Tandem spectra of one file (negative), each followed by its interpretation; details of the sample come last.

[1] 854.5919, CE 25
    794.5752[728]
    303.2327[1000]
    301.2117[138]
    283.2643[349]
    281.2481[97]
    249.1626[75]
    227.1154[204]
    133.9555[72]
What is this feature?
[M+HCOO]- of PC 38:4, C46H84NO8P. Estimated probability 0.94. RT 14.0 min.
Assigned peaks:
  227.1154: C11H17NO4-•
  249.1626: C12H26O3P-
  281.2481: C18H33O2-
  283.2643: C18H35O2-
  303.2327: C20H31O2-

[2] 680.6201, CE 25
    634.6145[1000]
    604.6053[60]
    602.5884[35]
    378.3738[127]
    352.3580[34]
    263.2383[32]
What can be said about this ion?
Composition C42H82NO5-; not identified further. Estimated probability 1.00. RT 14.0 min.
Assigned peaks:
  378.3738: C25H48NO-
  634.6145: C41H80NO3- loss of CH2O2

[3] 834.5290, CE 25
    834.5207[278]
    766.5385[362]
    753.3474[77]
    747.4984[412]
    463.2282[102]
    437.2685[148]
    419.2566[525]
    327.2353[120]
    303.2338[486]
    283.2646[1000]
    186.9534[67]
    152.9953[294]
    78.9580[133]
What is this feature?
Composition C46H77NO10P-; not identified further. Estimated probability 1.00. RT 14.0 min.
Assigned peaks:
  152.9953: C3H6O5P-
  283.2646: C18H35O2-
  419.2566: C21H40O6P-
  437.2685: C28H37O4-
  834.5207: C46H77NO10P- precursor

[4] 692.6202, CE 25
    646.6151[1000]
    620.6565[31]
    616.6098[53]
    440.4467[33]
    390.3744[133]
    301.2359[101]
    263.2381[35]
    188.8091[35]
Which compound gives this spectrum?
Composition C43H82NO5-; not identified further. Class: Sphingolipids. Estimated probability 1.00. RT 14.0 min.
Assigned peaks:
  390.3744: C26H48NO-
  646.6151: C42H80NO3- loss of CH2O2

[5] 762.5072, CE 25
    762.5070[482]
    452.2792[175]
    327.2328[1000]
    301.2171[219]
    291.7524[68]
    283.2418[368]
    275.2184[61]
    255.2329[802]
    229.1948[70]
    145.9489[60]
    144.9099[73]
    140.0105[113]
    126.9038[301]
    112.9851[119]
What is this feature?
Lipid: PE 16:0_22:6 (C43H74NO8P, [M-H]-). RT 14.0 min.
Assigned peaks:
  140.0105: C6H4O4-•
  255.2329: C16H31O2-
  301.2171: C20H29O2-
  327.2328: C22H31O2-
  762.5070: C43H73NO8P- precursor

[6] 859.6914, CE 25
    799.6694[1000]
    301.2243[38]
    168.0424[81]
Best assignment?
sphingomyelin; SM 42:1;O2; C47H95N2O6P; [M+HCOO]-. RT 14.0 min.
Assigned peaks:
  168.0424: C4H11NO4P-
  799.6694: C46H92N2O6P- loss of C2H4O2

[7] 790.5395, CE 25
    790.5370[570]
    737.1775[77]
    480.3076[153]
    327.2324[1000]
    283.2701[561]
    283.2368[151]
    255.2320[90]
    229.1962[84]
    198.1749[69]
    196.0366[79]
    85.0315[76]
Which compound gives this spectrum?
Likely formula C45H78NO8P ([M-H]-, ion C45H77NO8P-). Class: Glycerophospholipids. Estimated probability 0.98. RT 14.0 min.
Assigned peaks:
  229.1962: C17H25-
  255.2320: C16H31O2-
  327.2324: C22H31O2-
  790.5370: C45H77NO8P- precursor

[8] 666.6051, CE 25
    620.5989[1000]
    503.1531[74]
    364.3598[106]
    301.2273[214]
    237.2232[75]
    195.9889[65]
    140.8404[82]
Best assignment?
Composition C41H80NO5-; not identified further. Estimated probability 1.00. RT 14.0 min.
Assigned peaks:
  237.2232: C16H29O-
  620.5989: C40H78NO3- loss of CH2O2

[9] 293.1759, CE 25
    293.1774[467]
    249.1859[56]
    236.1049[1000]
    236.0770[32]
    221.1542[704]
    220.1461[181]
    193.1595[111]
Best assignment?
Composition C17H25O4-; not identified further. Estimated probability 1.00. RT 14.1 min.
Assigned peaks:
  193.1595: C13H21O-
  220.1461: C14H20O2-•
  221.1542: C14H21O2- loss of C3H4O2
  236.1049: C13H16O4-•
  249.1859: C16H25O2- loss of CO2
  293.1774: C17H25O4- precursor

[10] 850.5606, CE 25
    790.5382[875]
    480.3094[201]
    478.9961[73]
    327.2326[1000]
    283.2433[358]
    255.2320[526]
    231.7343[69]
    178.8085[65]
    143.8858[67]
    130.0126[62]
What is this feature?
phosphatidylcholine; PC 16:0_22:6; C46H80NO8P; [M+HCOO]-. RT 14.1 min.
Assigned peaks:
  255.2320: C16H31O2-
  283.2433: C21H31-
  327.2326: C22H31O2-
  480.3094: C23H47NO7P-
  790.5382: C45H77NO8P- loss of C2H4O2

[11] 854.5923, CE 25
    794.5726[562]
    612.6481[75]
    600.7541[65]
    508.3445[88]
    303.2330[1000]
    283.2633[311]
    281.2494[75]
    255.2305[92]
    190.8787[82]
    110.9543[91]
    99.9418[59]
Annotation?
PC 18:0_20:4, C46H84NO8P, [M+HCOO]-; phosphatidylcholine by its class-specific fragments. RT 14.1 min.
Assigned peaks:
  283.2633: C18H35O2-
  303.2330: C20H31O2-

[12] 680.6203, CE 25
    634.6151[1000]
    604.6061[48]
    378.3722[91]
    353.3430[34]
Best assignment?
Composition C42H82NO5-; not identified further. Estimated probability 1.00. RT 14.1 min.
Assigned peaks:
  634.6151: C41H80NO3- loss of CH2O2

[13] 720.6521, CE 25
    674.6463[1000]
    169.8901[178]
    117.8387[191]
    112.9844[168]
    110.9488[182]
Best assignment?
Composition C45H86NO5-; not identified further. Estimated probability 0.94. RT 14.1 min.
Assigned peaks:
  674.6463: C44H84NO3- loss of CH2O2

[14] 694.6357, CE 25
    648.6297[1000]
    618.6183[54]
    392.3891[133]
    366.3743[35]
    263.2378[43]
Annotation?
Composition C43H84NO5-; not identified further. Estimated probability 1.00. RT 14.1 min.
Assigned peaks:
  263.2378: C18H31O-
  392.3891: C26H50NO-
  618.6183: C41H80NO2- loss of C2H4O3
  648.6297: C42H82NO3- loss of CH2O2

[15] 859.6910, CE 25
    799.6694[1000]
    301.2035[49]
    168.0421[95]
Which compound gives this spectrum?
Lipid: SM 42:1;O2 (C47H95N2O6P, [M+HCOO]-). RT 14.1 min.
Assigned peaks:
  168.0421: C4H11NO4P-
  799.6694: C46H92N2O6P- loss of C2H4O2

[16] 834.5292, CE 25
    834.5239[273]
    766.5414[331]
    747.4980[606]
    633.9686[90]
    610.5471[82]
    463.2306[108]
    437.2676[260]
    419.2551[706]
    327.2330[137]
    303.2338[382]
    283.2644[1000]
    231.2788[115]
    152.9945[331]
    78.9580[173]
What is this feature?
Head-group and chain ions give phosphatidylserine: PS 18:0_22:6, C46H78NO10P, [M-H]-. RT 14.1 min.
Assigned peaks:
  283.2644: C18H35O2-
  327.2330: C22H31O2-
  437.2676: C21H42O7P-
  747.4980: C43H72O8P- loss of C3H5NO2
  834.5239: C46H77NO10P- precursor

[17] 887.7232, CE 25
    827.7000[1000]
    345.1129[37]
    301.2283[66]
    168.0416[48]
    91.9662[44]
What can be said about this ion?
Lipid: SM 44:1;O2 (C49H99N2O6P, [M+HCOO]-). Only the total of carbons and double bonds is known. RT 14.2 min.
Assigned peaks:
  301.2283: C19H29N2O-
  827.7000: C48H96N2O6P- loss of C2H4O2

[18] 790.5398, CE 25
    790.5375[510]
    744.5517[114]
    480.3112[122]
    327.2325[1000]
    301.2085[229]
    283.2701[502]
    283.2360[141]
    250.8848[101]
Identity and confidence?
Likely formula C45H78NO8P ([M-H]-, ion C45H77NO8P-). Estimated probability 0.96. RT 14.2 min.
Assigned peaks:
  327.2325: C22H31O2-
  480.3112: C30H42NO4-
  790.5375: C45H77NO8P- precursor

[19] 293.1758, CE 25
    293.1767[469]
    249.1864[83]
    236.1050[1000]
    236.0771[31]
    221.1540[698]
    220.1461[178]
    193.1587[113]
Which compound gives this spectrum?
Composition C17H25O4-; not identified further. Estimated probability 1.00. RT 14.2 min.
Assigned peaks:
  193.1587: C13H21O-
  220.1461: C14H20O2-•
  221.1540: C14H21O2- loss of C3H4O2
  236.1050: C13H16O4-•
  249.1864: C16H25O2- loss of CO2
  293.1767: C17H25O4- precursor

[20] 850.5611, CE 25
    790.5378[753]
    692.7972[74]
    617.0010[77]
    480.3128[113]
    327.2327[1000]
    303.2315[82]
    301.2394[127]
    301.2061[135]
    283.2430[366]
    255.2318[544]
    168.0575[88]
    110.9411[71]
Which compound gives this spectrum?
PC 16:0_22:6, C46H80NO8P, [M+HCOO]-; phosphatidylcholine by its class-specific fragments. RT 14.2 min.
Assigned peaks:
  255.2318: C16H31O2-
  283.2430: C21H31-
  327.2327: C22H31O2-
  480.3128: C30H42NO4-
  790.5378: C45H77NO8P- loss of C2H4O2

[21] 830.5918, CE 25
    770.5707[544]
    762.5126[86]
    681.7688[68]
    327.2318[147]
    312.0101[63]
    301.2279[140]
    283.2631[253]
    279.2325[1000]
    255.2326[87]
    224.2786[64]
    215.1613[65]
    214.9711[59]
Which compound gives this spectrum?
Head-group and chain ions give phosphatidylcholine: PC 18:0_18:2, C44H84NO8P, [M+HCOO]-. RT 14.2 min.
Assigned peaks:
  255.2326: C16H31O2-
  279.2325: C18H31O2-
  283.2631: C18H35O2-
  327.2318: C22H31O2-
  770.5707: C43H81NO8P- loss of C2H4O2

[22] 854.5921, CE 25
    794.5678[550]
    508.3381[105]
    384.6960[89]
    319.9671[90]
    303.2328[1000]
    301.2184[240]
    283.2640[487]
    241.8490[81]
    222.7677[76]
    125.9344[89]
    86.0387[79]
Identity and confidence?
Lipid: PC 18:0_20:4 (C46H84NO8P, [M+HCOO]-). RT 14.2 min.
Assigned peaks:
  283.2640: C18H35O2-
  303.2328: C20H31O2-
  794.5678: C45H81NO8P- loss of C2H4O2

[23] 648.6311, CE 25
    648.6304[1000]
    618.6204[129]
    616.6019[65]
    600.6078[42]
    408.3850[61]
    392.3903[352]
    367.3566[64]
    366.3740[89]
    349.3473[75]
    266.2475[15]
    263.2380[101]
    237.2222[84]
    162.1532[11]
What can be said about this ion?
Tentative: Cer 42:1;O2 (C42H83NO3, [M-H]-). Only the total of carbons and double bonds is known. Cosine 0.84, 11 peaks. RT 14.2 min.
Assigned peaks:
  237.2222: C16H29O-
  263.2380: C18H31O-
  349.3473: C24H45O-
  366.3740: C24H48NO-
  392.3903: C26H50NO-
  408.3850: C26H50NO2-
  616.6019: C41H78NO2- loss of CH4O
  648.6304: C42H82NO3- precursor

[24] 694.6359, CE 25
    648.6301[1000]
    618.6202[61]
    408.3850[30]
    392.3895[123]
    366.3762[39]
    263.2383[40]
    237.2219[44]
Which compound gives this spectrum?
Composition C43H84NO5-; not identified further. Estimated probability 1.00. RT 14.2 min.
Assigned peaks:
  237.2219: C16H29O-
  263.2383: C18H31O-
  392.3895: C26H50NO-
  618.6202: C41H80NO2- loss of C2H4O3
  648.6301: C42H82NO3- loss of CH2O2

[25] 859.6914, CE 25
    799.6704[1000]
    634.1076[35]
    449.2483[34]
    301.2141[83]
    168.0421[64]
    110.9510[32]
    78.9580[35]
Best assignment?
Fragments are those of a sphingomyelin. Mass fits SM 42:1;O2, C47H95N2O6P, as [M+HCOO]-. Only the total of carbons and double bonds is known. RT 14.3 min.
Assigned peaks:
  168.0421: C4H11NO4P-
  799.6704: C46H92N2O6P- loss of C2H4O2

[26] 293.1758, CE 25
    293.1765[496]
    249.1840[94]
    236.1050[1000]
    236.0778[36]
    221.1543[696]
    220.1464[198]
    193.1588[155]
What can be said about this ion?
Composition C17H25O4-; not identified further. Estimated probability 1.00. RT 14.3 min.
Assigned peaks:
  193.1588: C13H21O-
  220.1464: C14H20O2-•
  221.1543: C14H21O2- loss of C3H4O2
  236.1050: C13H16O4-•
  293.1765: C17H25O4- precursor

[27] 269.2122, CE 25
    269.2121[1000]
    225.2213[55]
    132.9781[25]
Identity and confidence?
Composition C16H29O3-; not identified further. Estimated probability 0.96. RT 14.3 min.
Assigned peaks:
  225.2213: C15H29O- loss of CO2
  269.2121: C16H29O3- precursor

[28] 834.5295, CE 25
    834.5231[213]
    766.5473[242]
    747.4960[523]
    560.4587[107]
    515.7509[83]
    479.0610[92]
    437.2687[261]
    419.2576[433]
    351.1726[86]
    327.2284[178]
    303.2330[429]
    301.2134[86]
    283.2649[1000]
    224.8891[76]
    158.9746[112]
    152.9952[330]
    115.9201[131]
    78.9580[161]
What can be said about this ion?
Composition C46H77NO10P-; not identified further. Class: Glycerophospholipids. Estimated probability 1.00. RT 14.3 min.
Assigned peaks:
  78.9580: O3P-
  152.9952: C3H6O5P-
  283.2649: C18H35O2-
  303.2330: C20H31O2-
  351.1726: C19H28O4P-
  437.2687: C28H37O4-
  747.4960: C43H72O8P- loss of C3H5NO2
  834.5231: C46H77NO10P- precursor

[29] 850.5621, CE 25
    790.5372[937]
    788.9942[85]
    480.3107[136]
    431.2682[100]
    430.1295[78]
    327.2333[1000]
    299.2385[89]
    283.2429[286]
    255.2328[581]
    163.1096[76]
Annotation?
[M+HCOO]- of PC 16:0_22:6, C46H80NO8P (rule-based lipid annotation). RT 14.3 min.
Assigned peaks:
  255.2328: C16H31O2-
  283.2429: C21H31-
  299.2385: C21H31O-
  327.2333: C22H31O2-
  480.3107: C30H42NO4-
  790.5372: C45H77NO8P- loss of C2H4O2

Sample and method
Sample origin: Mus musculus
Acquired on: Thermo Q Exactive Plus Orbitrap
Sample: genotype: wild type; material: liver; method: negative mode, reversed phase C18; treatment: 24 h fasting, no NAC; chromatography: Reversed phase; ACQUITY UPLC CSH C18 (100 x 2.1mm,1.7um)
Study: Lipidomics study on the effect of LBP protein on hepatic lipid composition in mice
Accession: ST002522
